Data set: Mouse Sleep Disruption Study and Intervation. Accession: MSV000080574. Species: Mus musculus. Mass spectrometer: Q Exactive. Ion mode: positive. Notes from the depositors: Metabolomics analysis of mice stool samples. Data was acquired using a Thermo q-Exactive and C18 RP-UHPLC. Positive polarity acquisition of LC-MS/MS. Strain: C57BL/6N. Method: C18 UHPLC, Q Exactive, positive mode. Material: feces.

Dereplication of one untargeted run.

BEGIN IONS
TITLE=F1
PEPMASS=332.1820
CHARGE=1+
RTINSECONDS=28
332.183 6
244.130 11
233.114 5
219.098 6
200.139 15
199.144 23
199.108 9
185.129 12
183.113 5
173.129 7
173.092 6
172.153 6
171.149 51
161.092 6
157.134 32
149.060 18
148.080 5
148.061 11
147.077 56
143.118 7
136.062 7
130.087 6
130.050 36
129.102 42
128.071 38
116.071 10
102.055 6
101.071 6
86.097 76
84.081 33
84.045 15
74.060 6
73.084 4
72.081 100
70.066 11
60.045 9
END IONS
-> C14H26N3O6+; most likely C14H25N3O6 as [M+H]+. No structure assigned.
Ranked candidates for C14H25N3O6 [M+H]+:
Val-Val-Asp, CC(C)C(N)C(=O)NC(C(=O)NC(CC(=O)O)C(=O)O)C(C)C: 16%
other: 84%
Assigned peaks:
60.045 C2H6NO+
70.066 C4H8N+
72.081 C4H10N+
74.060 C3H8NO+
84.045 C4H6NO+
84.081 C5H10N+
86.097 C5H12N+
101.071 C4H9N2O+
102.055 C4H8NO2+
116.071 C5H10NO2+
128.071 C6H10NO2+
129.102 C6H13N2O+
130.050 C5H8NO3+
130.087 C6H12NO2+
143.118 C7H15N2O+
147.077 C5H11N2O3+
148.061 C5H10NO4+
149.060 C9H9O2+
157.134 C8H17N2O+
161.092 C6H13N2O3+
171.149 C9H19N2O+
173.092 C7H13N2O3+
173.129 C8H17N2O2+
183.113 C9H15N2O2+
185.129 C9H17N2O2+
199.108 C9H15N2O3+
199.144 C10H19N2O2+
200.139 C9H18N3O2+
219.098 C8H15N2O5+
233.114 C9H17N2O5+
244.130 C10H18N3O4+
332.183 C14H26N3O6+ (precursor)

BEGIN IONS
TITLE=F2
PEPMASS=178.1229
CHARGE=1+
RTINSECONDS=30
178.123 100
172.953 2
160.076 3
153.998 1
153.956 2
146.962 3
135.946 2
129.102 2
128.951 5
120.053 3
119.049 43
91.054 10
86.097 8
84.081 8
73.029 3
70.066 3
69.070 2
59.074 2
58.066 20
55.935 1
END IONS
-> The ion is C11H16NO+.
Ranked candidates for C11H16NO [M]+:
(3-formylphenyl)methyl-trimethylazanium, C[N+](C)(C)Cc1cccc(C=O)c1: 34%
(2-formylphenyl)methyl-trimethylazanium, C[N+](C)(C)Cc1ccccc1C=O: 27%
trimethyl(phenacyl)azanium, C[N+](C)(C)CC(=O)c1ccccc1: 16%
(4-formylphenyl)methyl-trimethylazanium, C[N+](C)(C)Cc1ccc(C=O)cc1: 4%
other: 19%
Assigned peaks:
58.066 C3H8N+
69.070 C5H9+
70.066 C4H8N+
84.081 C5H10N+
86.097 C5H12N+
91.054 C7H7+
119.049 C8H7O+
178.123 C11H16NO+ (precursor)

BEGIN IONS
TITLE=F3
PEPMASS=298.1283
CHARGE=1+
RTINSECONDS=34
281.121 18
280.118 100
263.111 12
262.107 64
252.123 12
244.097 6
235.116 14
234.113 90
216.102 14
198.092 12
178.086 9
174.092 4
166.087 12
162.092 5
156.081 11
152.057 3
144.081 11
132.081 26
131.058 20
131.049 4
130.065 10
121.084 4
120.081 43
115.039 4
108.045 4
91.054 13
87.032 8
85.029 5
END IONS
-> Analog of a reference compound (O=CC(NC(Cc1ccccc1)C(=O)O)C(O)C(O)C(O)CO); mass difference -30.0106, -CH2O. So [M+H]+ of C14H19NO6. Treat the relationship as a lead only.
Assigned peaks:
85.029 C4H5O2+
91.054 C7H7+
120.081 C8H10N+
130.065 C9H8N+
131.049 C9H7O+
132.081 C9H10N+
144.081 C10H10N+
156.081 C11H10N+
162.092 C10H12NO+
166.087 C9H12NO2+
174.092 C11H12NO+
178.086 C10H12NO2+
198.092 C13H12NO+
216.102 C13H14NO2+
234.113 C13H16NO3+
244.097 C14H14NO3+
252.123 C13H18NO4+
262.107 C14H16NO4+
280.118 C14H18NO5+

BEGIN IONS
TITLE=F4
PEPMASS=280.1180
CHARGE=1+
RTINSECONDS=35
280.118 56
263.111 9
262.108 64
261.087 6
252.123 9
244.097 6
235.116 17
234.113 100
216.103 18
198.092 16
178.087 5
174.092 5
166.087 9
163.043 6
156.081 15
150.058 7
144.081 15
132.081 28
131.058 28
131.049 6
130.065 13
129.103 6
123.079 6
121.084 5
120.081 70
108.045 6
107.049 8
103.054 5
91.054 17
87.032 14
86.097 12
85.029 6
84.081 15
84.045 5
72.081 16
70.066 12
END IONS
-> The ion is C14H18NO5+. Class: Carboxylic acids and derivatives.
Assigned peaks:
70.066 C4H8N+
72.081 C4H10N+
84.045 C4H6NO+
84.081 C5H10N+
85.029 C4H5O2+
86.097 C5H12N+
91.054 C7H7+
103.054 C8H7+
107.049 C7H7O+
108.045 C6H6NO+
120.081 C8H10N+
130.065 C9H8N+
131.049 C9H7O+
132.081 C9H10N+
144.081 C10H10N+
156.081 C11H10N+
166.087 C9H12NO2+
174.092 C11H12NO+
178.087 C10H12NO2+
198.092 C13H12NO+
216.103 C13H14NO2+
234.113 C13H16NO3+
244.097 C14H14NO3+
252.123 C13H18NO4+
262.108 C14H16NO4+
280.118 C14H18NO5+ (precursor)

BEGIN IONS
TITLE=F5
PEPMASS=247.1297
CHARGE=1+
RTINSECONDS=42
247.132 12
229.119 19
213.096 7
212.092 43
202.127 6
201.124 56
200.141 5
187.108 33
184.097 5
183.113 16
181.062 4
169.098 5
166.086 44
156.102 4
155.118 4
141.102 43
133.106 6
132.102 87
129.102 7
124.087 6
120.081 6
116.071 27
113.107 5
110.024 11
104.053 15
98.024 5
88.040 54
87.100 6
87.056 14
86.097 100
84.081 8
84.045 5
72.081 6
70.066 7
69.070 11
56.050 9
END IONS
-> C10H18N2O5, seen as [M+H]+. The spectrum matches aspartylleucine, O=C(O)CC(N)C(=O)NC(CC(C)C)C(=O)O (MSI level 2). No standard was run, so an isomer is possible. Compound class: Organic acids and derivatives / Carboxylic acids and derivatives.
Assigned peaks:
56.050 C3H6N+
69.070 C5H9+
70.066 C4H8N+
72.081 C4H10N+
84.045 C4H6NO+
84.081 C5H10N+
86.097 C5H12N+
87.056 C3H7N2O+
88.040 C3H6NO2+
98.024 C4H4NO2+
110.024 C5H4NO2+
113.107 C6H13N2+
116.071 C5H10NO2+
120.081 C8H10N+
129.102 C6H13N2O+
132.102 C6H14NO2+
141.102 C7H13N2O+
155.118 C8H15N2O+
156.102 C8H14NO2+
166.086 C9H12NO2+
169.098 C8H13N2O2+
183.113 C9H15N2O2+
184.097 C9H14NO3+
187.108 C8H15N2O3+
201.124 C9H17N2O3+
212.092 C10H14NO4+
229.119 C10H17N2O4+
247.132 C10H19N2O5+ (precursor)

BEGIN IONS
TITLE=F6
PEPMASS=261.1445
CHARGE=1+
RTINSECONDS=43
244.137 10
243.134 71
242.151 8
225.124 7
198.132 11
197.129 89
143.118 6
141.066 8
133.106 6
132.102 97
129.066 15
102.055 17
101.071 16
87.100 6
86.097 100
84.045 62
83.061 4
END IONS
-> C11H21N2O5+; most likely C11H20N2O5 as [M+H]+. No structure assigned.
Ranked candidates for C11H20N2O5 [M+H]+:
glutamylisoleucine, CCC(C)C(NC(=O)C(N)CCC(=O)O)C(=O)O: 43%
Glu-Leu, CC(C)CC(NC(=O)C(N)CCC(=O)O)C(=O)O: 3%
gamma-Glu-Ile, CCC(C)C(NC(=O)CCC(N)C(=O)O)C(=O)O: 3%
other: 51%
Assigned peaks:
84.045 C4H6NO+
86.097 C5H12N+
101.071 C4H9N2O+
102.055 C4H8NO2+
129.066 C5H9N2O2+
132.102 C6H14NO2+
141.066 C6H9N2O2+
143.118 C7H15N2O+
197.129 C10H17N2O2+
225.124 C11H17N2O3+
243.134 C11H19N2O4+

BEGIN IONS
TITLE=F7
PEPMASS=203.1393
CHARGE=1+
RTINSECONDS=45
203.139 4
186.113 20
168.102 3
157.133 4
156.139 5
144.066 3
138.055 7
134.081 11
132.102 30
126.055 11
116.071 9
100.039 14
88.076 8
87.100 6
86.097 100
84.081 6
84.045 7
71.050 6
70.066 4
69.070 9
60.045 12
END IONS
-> C9H19N2O3+; most likely C9H18N2O3 as [M+H]+. No structure assigned. Class: Carboxylic acids and derivatives.
Ranked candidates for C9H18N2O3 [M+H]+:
2-(3-aminopropanoylamino)-3-methylpentanoic acid, CCC(C)C(NC(=O)CCN)C(=O)O: 10%
other: 90%
Assigned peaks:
60.045 C2H6NO+
69.070 C5H9+
70.066 C4H8N+
71.050 C4H7O+
84.045 C4H6NO+
84.081 C5H10N+
86.097 C5H12N+
88.076 C4H10NO+
100.039 C4H6NO2+
116.071 C5H10NO2+
126.055 C6H8NO2+
132.102 C6H14NO2+
134.081 C5H12NO3+
157.133 C8H17N2O+
186.113 C9H16NO3+
203.139 C9H19N2O3+ (precursor)

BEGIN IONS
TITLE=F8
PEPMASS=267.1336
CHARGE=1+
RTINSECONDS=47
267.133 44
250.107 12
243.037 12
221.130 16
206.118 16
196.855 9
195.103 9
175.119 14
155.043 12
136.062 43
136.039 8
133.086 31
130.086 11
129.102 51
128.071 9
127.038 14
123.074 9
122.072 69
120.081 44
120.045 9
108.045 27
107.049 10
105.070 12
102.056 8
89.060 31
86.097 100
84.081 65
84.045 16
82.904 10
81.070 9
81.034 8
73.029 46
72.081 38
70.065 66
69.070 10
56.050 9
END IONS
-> Tentative composition C13H19N2O4+.
Assigned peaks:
56.050 C3H6N+
69.070 C5H9+
70.065 C4H8N+
72.081 C4H10N+
73.029 C3H5O2+
81.034 C5H5O+
81.070 C6H9+
84.045 C4H6NO+
84.081 C5H10N+
86.097 C5H12N+
89.060 C4H9O2+
102.056 C4H8NO2+
105.070 C8H9+
107.049 C7H7O+
108.045 C6H6NO+
120.045 C7H6NO+
120.081 C8H10N+
122.072 C8H10O+•
127.038 C6H7O3+
128.071 C6H10NO2+
129.102 C6H13N2O+
130.086 C6H12NO2+
133.086 C6H13O3+
136.039 C7H6NO2+
206.118 C12H16NO2+
221.130 C12H17N2O2+
250.107 C13H16NO4+
267.133 C13H19N2O4+ (precursor)

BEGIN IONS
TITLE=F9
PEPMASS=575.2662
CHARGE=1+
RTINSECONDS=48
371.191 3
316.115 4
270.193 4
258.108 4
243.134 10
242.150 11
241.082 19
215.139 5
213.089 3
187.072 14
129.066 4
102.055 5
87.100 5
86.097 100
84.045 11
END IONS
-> C23H39N6O11+; most likely C23H38N6O11 as [M+H]+. No structure assigned. Class: Polypeptides.
Assigned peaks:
84.045 C4H6NO+
86.097 C5H12N+
102.055 C4H8NO2+
129.066 C5H9N2O2+
215.139 C10H19N2O3+
242.150 C11H20N3O3+
270.193 C12H24N5O2+
316.115 C12H18N3O7+

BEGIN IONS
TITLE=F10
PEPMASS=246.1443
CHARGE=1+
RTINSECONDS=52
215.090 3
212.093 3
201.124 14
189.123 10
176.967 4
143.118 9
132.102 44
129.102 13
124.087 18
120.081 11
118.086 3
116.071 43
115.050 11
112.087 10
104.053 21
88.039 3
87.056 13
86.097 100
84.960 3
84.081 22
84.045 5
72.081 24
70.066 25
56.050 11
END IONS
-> C10H20N3O4+; most likely C10H19N3O4 as [M+H]+. No structure assigned. Class: Carboxylic acids and derivatives.
Ranked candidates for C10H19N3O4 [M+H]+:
Gly-Gly-Ile, CCC(C)C(NC(=O)CNC(=O)CN)C(=O)O: 11%
Gly-Gly-Leu, CC(C)CC(NC(=O)CNC(=O)CN)C(=O)O: 7%
other: 82%
Assigned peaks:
56.050 C3H6N+
70.066 C4H8N+
72.081 C4H10N+
84.045 C4H6NO+
84.081 C5H10N+
86.097 C5H12N+
87.056 C3H7N2O+
112.087 C5H10N3+
115.050 C4H7N2O2+
116.071 C5H10NO2+
120.081 C8H10N+
124.087 C6H10N3+
129.102 C6H13N2O+
132.102 C6H14NO2+
143.118 C7H15N2O+
189.123 C8H17N2O3+
201.124 C9H17N2O3+

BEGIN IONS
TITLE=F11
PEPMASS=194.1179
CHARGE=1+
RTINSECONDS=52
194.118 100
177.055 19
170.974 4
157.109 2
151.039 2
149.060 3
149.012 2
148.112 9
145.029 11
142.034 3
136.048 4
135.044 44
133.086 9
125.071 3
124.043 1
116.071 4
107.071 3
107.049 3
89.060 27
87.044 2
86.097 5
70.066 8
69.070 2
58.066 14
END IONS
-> The ion is C11H16NO2+.
Ranked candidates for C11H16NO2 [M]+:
(4-carboxyphenyl)methyl-trimethylazanium, C[N+](C)(C)Cc1ccc(C(=O)O)cc1: 10%
other: 90%
Assigned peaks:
58.066 C3H8N+
69.070 C5H9+
70.066 C4H8N+
86.097 C5H12N+
87.044 C4H7O2+
107.049 C7H7O+
116.071 C5H10NO2+
135.044 C8H7O2+
148.112 C10H14N+
149.060 C9H9O2+
194.118 C11H16NO2+ (precursor)

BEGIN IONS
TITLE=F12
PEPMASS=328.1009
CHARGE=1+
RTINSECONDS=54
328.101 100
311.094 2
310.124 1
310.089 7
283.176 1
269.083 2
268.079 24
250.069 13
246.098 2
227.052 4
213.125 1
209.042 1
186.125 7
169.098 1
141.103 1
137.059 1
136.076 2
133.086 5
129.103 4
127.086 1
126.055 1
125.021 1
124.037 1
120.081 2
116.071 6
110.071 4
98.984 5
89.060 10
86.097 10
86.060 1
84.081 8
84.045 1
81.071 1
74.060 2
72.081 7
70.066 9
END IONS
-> C12H19NNaO8+; most likely C12H19NO8 as [M+Na]+. No structure assigned.
Assigned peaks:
70.066 C4H8N+
72.081 C4H10N+
74.060 C3H8NO+
81.071 C6H9+
84.045 C4H6NO+
84.081 C5H10N+
86.060 C4H8NO+
86.097 C5H12N+
89.060 C4H9O2+
116.071 C5H10NO2+
120.081 C8H10N+
124.037 C4H7NNaO2+
125.021 C4H6NaO3+
126.055 C6H8NO2+
133.086 C6H13O3+
136.076 C8H10NO+
137.059 C8H9O2+
209.042 C8H10NaO5+
227.052 C8H12NaO6+
246.098 C10H16NO6+
250.069 C10H13NNaO5+
268.079 C10H15NNaO6+
310.089 C12H17NNaO7+
328.101 C12H19NNaO8+ (precursor)
